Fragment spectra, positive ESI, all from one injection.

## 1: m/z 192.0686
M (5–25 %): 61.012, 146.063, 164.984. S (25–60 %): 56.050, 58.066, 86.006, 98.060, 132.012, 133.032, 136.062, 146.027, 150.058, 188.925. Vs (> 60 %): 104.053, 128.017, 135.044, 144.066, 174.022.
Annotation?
Level 2: N-acetyl-dl-methionine | C7H13NO3S | [M+H]+ | CSCCC(NC(C)=O)C(=O)O. Belongs to Organic acids and derivatives > Carboxylic acids and derivatives. RT = 1.0 min.
Fragment ions: 150.058 C5H12NO2S+ (C2H2O lost); 146.063 C6H12NOS+ (CH2O2 lost); 146.027 C5H8NO2S+ (C2H6O lost); 144.066 C6H10NO3+ (CH4S lost); 133.032 C5H9O2S+ (piece *C(CCSC)C(=O)O); 132.012 C4H6NO2S+ (C3H8O lost); 128.017 C5H6NOS+ (C2H8O2 lost); 104.053 C4H10NS+ (C3H4O3 lost); 98.060 C5H8NO+ (C2H6O2S lost); 86.006 C3H4NS+; 61.012 C2H5S+; 58.066 C3H8N+; 56.050 C3H6N+

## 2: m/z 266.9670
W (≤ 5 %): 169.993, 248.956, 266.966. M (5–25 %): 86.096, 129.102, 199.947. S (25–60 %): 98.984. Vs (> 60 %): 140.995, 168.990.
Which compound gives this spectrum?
Likely formula C3H8O10P2 ([M+H]+, ion C3H9O10P2+). RT = 1.6 min.
Ranked candidates for C3H8O10P2 [M+H]+: 1,3-Bisphosphoglyceric acid, O=C(OP(=O)(O)O)C(O)COP(=O)(O)O, p=50%; 2,3-Bisphosphoglyceric acid, O=C(O)C(COP(=O)(O)O)OP(=O)(O)O, p=23%; phosphono 3-hydroxy-2-phosphonooxypropanoate, O=C(OP(=O)(O)O)C(CO)OP(=O)(O)O, p=8%; not listed, p=19%
Fragment ions: 266.966 C3H9O10P2+ (precursor); 248.956 C3H7O9P2+ (H2O lost); 168.990 C3H6O6P+ (H3PO4 lost); 140.995 C2H6O5P+; 98.984 H4O4P+

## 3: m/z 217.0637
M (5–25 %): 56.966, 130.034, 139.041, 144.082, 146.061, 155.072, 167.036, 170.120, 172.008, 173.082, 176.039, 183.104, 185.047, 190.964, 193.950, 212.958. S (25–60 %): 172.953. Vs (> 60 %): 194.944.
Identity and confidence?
Not annotated. RT = 1.6 min

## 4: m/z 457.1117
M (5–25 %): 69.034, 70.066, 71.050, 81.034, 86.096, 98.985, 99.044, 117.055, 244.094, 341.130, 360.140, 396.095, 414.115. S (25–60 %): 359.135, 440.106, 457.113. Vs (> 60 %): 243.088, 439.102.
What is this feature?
[M+H]+, C17H21N4O9P, Cc1cc2nc3c(=O)[nH]c(=O)nc-3n(CC(O)C(O)C(O)COP(=O)(O)O)c2cc1C, flavin mononucleotide [level 2]. Compound class: Nucleosides, nucleotides, and analogues > Flavin nucleotides. RT = 1.8 min.
Fragment ions: 457.113 C17H22N4O9P+ (precursor); 439.102 C17H20N4O8P+ (H2O lost); 396.095 C16H19N3O7P+ (CH3NO2 lost); 359.135 C17H19N4O5+ (H3PO4 lost); 117.055 C5H9O3+; 99.044 C5H7O2+; 81.034 C5H5O+; 71.050 C4H7O+; 70.066 C4H8N+; 69.034 C4H5O+

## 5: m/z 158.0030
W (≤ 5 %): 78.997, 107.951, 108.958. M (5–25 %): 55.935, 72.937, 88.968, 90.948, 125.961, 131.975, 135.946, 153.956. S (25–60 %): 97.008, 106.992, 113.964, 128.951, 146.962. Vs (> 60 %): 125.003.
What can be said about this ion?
No confident match or formula. RT = 1.4 min

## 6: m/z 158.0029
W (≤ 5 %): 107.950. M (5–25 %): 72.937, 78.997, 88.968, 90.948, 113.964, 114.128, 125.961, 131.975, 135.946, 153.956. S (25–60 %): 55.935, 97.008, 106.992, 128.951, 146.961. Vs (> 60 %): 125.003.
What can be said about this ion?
Unassigned. RT = 1.9 min

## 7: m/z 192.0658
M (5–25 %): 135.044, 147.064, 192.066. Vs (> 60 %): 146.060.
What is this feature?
Likely formula C10H9NO3 ([M+H]+, ion C10H10NO3+). RT = 1.7 min.
Ranked candidates for C10H9NO3 [M+H]+: (2-oxo-2,3-dihydro-1H-indol-3-yl)acetic acid, O=C(O)CC1C(O)=Nc2ccccc21, p=22%; 3-oxo-2,4-dihydro-1H-quinoline-2-carboxylic acid, O=C(O)C1Nc2ccccc2CC1=O, p=6%; 2-oxo-1,2,3,4-tetrahydroquinoline-4-carboxylic acid, O=C(O)C1CC(O)=Nc2ccccc21, p=3%; 5-hydroxyindole-3-acetic acid, O=C(O)Cc1c[nH]c2ccc(O)cc12, p=3%; not listed, p=66%
Fragment ions: 192.066 C10H10NO3+ (precursor); 146.060 C9H8NO+ (CH2O2 lost); 135.044 C8H7O2+ (C2H3NO lost)

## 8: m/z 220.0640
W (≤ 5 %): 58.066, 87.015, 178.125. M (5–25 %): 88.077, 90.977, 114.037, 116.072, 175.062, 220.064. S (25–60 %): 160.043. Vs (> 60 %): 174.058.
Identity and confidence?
Likely formula C8H13NO4S ([M+H]+, ion C8H14NO4S+). Class: Carboxylic acids and derivatives. RT = 1.7 min.
Ranked candidates for C8H13NO4S [M+H]+: COC(=O)C(C)N1CSCC1C(=O)O (in silico), p=16%; not listed, p=84%
Fragment ions: 220.064 C8H14NO4S+ (precursor); 174.058 C7H12NO2S+ (CH2O2 lost); 160.043 C6H10NO2S+ (C2H4O2 lost); 114.037 C5H8NS+; 88.077 C4H10NO+; 58.066 C3H8N+

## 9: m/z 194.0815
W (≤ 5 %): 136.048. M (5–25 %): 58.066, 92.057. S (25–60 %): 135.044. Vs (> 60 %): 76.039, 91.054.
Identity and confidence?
Phenylacetylglycine, O=C(O)CNC(=O)Cc1ccccc1; C10H11NO3, [M+H]+. No standard was run. Class: Carboxylic acids and derivatives. RT = 2.0 min.
Ranked candidates for C10H11NO3 [M+H]+: Phenylacetylglycine, O=C(O)CNC(=O)Cc1ccccc1, p=93%; not listed, p=7%
Fragment ions: 135.044 C8H7O2+ (C2H5NO lost); 91.054 C7H7+ benzyl/tropylium; 76.039 C2H6NO2+; 58.066 C3H8N+

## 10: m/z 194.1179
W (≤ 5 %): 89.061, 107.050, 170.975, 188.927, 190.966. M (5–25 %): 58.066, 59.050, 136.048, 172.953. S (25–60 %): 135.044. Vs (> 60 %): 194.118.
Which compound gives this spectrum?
The ion is C11H16NO2+. RT = 1.8 min.
Ranked candidates for C11H16NO2 [M]+: (4-carboxyphenyl)methyl-trimethylazanium, C[N+](C)(C)Cc1ccc(C(=O)O)cc1, p=15%; C[N+](C)(C)CC(=O)c1ccc(O)cc1 (in silico), p=7%; not listed, p=78%
Fragment ions: 194.118 C11H16NO2+ (precursor); 135.044 C8H7O2+ (C3H9N lost); 107.050 C7H7O+ (C4H9NO lost); 59.050 C3H7O+; 58.066 C3H8N+

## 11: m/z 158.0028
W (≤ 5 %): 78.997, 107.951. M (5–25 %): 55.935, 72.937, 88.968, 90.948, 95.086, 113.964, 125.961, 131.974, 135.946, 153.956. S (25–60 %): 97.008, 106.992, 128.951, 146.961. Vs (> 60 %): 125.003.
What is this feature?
No confident match or formula. RT = 1.5 min

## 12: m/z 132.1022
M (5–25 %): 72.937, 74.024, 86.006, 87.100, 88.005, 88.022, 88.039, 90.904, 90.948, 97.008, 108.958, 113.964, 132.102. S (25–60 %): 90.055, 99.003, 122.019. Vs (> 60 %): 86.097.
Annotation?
Likely formula C6H13NO2 ([M+H]+, ion C6H14NO2+). Class: Carboxylic acids and derivatives. RT = 1.3 min.
Ranked candidates for C6H13NO2 [M+H]+: Leucine, CC(C)CC(N)C(=O)O, p=29%; Isoleucine, CCC(C)C(N)C(=O)O, p=13%; Norleucine, CCCCC(N)C(=O)O, p=3%; not listed, p=55%
Fragment ions: 132.102 C6H14NO2+ (precursor); 90.055 C3H8NO2+ (C3H6 lost); 88.039 C3H6NO2+ (C3H8 lost); 86.097 C5H12N+ (CH2O2 lost); 74.024 C2H4NO2+ (C4H10 lost)

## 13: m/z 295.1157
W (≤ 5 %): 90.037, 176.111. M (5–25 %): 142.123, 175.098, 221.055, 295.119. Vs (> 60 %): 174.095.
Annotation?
Not annotated. RT = 2.0 min

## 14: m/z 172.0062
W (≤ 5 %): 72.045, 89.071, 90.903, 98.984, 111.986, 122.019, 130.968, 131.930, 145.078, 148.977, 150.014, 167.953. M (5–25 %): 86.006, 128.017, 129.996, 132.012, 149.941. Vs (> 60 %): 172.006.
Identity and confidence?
Likely formula C6H5NO3S ([M+H]+, ion C6H6NO3S+). RT = 1.1 min.
Ranked candidates for C6H5NO3S [M+H]+: 2-acetyl-1,3-thiazole-5-carboxylic acid, CC(=O)c1ncc(C(=O)O)s1, p=30%; not listed, p=70%
Fragment ions: 172.006 C6H6NO3S+ (precursor); 129.996 C4H4NO2S+ (C2H2O lost); 128.017 C5H6NOS+ (CO2 lost); 111.986 C4H2NOS+ (C2H4O2 lost); 86.006 C3H4NS+ (C3H2O3 lost); 72.045 C3H6NO+ (C3O2S lost)

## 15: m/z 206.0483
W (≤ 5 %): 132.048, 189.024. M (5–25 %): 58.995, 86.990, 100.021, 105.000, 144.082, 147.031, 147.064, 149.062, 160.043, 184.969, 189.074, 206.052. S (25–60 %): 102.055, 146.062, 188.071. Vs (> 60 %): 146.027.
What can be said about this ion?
Likely formula C7H11NO4S ([M+H]+, ion C7H12NO4S+). Class: Carboxylic acids and derivatives. RT = 1.5 min.
Ranked candidates for C7H11NO4S [M+H]+: CC1(CC(=O)O)NC(C(=O)O)CS1 (in silico), p=8%; COC(=O)C1(C)NC(C(=O)O)CS1 (in silico), p=4%; not listed, p=88%
Fragment ions: 160.043 C6H10NO2S+ (CH2O2 lost); 146.027 C5H8NO2S+ (C2H4O2 lost); 132.048 C5H10NOS+ (C2H2O3 lost); 105.000 C3H5O2S+; 102.055 C4H8NO2+; 100.021 C4H6NS+; 86.990 C3H3OS+; 58.995 C2H3S+

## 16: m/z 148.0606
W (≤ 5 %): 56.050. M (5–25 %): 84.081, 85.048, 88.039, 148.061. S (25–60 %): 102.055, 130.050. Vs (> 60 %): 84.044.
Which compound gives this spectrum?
glutamic acid, C5H9NO4, [M+H]+, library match (level 2). SMILES NC(CCC(=O)O)C(=O)O. Compound class: Organic acids and derivatives / Carboxylic acids and derivatives. RT = 1.0 min.
Fragment ions: 148.061 C5H10NO4+ (precursor); 130.050 C5H8NO3+ (H2O lost); 102.055 C4H8NO2+ (CH2O2 lost); 84.044 C4H6NO+ (CH2O2 + H2O lost); 56.050 C3H6N+ (C2H4O4 lost)

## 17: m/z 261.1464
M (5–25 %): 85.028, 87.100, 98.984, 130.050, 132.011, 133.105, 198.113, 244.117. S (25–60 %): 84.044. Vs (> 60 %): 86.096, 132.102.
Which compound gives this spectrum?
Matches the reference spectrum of gamma-Glutamylleucine. Formula C11H20N2O5, ion [M+H]+, structure CC(C)CC(N=C(O)CCC(N)C(=O)O)C(=O)O. Isomers are not excluded. Belongs to Organic acids and derivatives / Carboxylic acids and derivatives. RT = 1.0 min.
Fragment ions: 244.117 C11H18NO5+ (NH3 lost); 198.113 C10H16NO3+ (CH5NO2 lost); 132.102 C6H14NO2+; 130.050 C5H8NO3+; 86.096 C5H12N+; 84.044 C4H6NO+

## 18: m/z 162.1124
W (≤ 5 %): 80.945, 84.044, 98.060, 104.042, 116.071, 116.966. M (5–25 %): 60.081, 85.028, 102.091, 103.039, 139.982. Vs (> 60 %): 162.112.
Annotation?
The ion is C7H16NO3+. RT = 1.0 min.
Fragment ions: 162.112 C7H16NO3+ (precursor); 116.071 C5H10NO2+ (C2H6O lost); 103.039 C4H7O3+ (C3H9N lost); 102.091 C5H12NO+ (C2H4O2 lost); 98.060 C5H8NO+ (C2H8O2 lost); 85.028 C4H5O2+ (C3H11NO lost); 84.044 C4H6NO+ (C3H10O2 lost); 60.081 C3H10N+

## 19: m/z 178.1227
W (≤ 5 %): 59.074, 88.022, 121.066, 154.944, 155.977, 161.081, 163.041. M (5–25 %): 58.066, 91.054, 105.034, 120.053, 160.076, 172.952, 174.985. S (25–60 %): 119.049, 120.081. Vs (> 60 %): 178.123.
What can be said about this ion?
The ion is C11H16NO+. RT = 1.5 min.
Ranked candidates for C11H16NO [M]+: trimethyl(phenacyl)azanium, C[N+](C)(C)CC(=O)c1ccccc1, p=39%; not listed, p=61%
Fragment ions: 178.123 C11H16NO+ (precursor); 120.081 C8H10N+ (C3H6O lost); 119.049 C8H7O+ (C3H9N lost); 105.034 C7H5O+ (C4H11N lost); 91.054 C7H7+ (C4H9NO lost); 58.066 C3H8N+

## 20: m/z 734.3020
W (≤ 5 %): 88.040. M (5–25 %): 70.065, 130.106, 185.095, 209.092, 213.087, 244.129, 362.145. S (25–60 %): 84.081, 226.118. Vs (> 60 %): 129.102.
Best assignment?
The ion is C29H48N7O13S+. Class: Polypeptides. RT = 1.6 min.
Fragment ions: 244.129 C10H18N3O4+; 226.118 C10H16N3O3+; 209.092 C10H13N2O3+; 129.102 C6H13N2O+; 88.040 C3H6NO2+; 84.081 C5H10N+; 70.065 C4H8N+

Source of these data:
Sample origin: Mus musculus
Mass spectrometer: Q-Exactive
Preparation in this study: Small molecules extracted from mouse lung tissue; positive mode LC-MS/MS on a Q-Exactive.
Time: 4 weeks
Latitude and longitude as deposited: 32.84 N, 117.26 W
Medium: high-fat diet
Genotype: LDLR knockout
Method: positive mode LC-MS/MS, Q-Exactive
Treatment: air control
Setting: On counter
Material: lung tissue
Project: Mouse Lung Tissue Extract
MassIVE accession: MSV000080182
